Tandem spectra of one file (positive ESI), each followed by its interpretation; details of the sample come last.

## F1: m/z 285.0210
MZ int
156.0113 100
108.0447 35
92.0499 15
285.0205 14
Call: C10H9ClN4O2S, seen as [M+H]+. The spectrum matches Sulfachloropyridazine, Nc1ccc(S(=O)(=O)Nc2ccc(Cl)nn2)cc1 (MSI level 2). Class: Benzenoids / Benzene and substituted derivatives. tR 2.6 min.
Fragment ions: 285.0205 C10H10ClN4O2S+ precursor; 156.0113 C6H6NO2S+ (piece *S(=O)(=O)c1ccc(N)cc1); 108.0447 C6H6NO+ (C4H4ClN3OS lost); 92.0499 C6H6N+ (piece *c1ccc(N)cc1)

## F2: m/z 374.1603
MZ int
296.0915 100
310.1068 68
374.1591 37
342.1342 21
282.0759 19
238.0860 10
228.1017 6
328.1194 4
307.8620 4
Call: Ion C20H24NO6+, likely [M+H]+ of C20H23NO6; structure open. Confidence 0.95. tR 2.8 min.
Fragment ions: 374.1591 C20H24NO6+ precursor; 342.1342 C19H20NO5+ (CH4O lost); 328.1194 C18H18NO5+ (C2H6O lost); 310.1068 C18H16NO4+ (C2H8O2 lost); 296.0915 C17H14NO4+ (C3H10O2 lost); 238.0860 C15H12NO2+ (C5H12O4 lost); 228.1017 C14H14NO2+ (C6H10O4 lost)

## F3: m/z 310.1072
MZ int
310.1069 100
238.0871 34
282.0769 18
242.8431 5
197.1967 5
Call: Ion C18H16NO4+, likely [M+H]+ of C18H15NO4; structure open. Confidence 0.90. tR 2.3 min.
Possible structures for C18H15NO4 [M+H]+ (probability): ethyl 4-(1,3-dioxo-4H-isoquinolin-2-yl)benzoate, CCOC(=O)c1ccc(N2C(=O)Cc3ccccc3C2=O)cc1 0.33; ethyl 2-(4-hydroxyphenyl)-4-oxoquinoline-1-carboxylate, CCOC(=O)n1c(-c2ccc(O)cc2)cc(=O)c2ccccc21 0.08; ethyl 2-(2-methylphenyl)-1,3-dioxoisoindole-5-carboxylate, CCOC(=O)c1ccc2c(c1)C(=O)N(c1ccccc1C)C2=O 0.03; none of these 0.56
Fragment ions: 310.1069 C18H16NO4+ precursor; 282.0769 C16H12NO4+ (C2H4 lost); 238.0871 C15H12NO2+ (C3H4O2 lost)

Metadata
Acquired on: Q Exactive
Sample metadata: extract: methanol-water (1:1); run type: standard; method: C18 reverse phase, ESI positive, Q Exactive
Data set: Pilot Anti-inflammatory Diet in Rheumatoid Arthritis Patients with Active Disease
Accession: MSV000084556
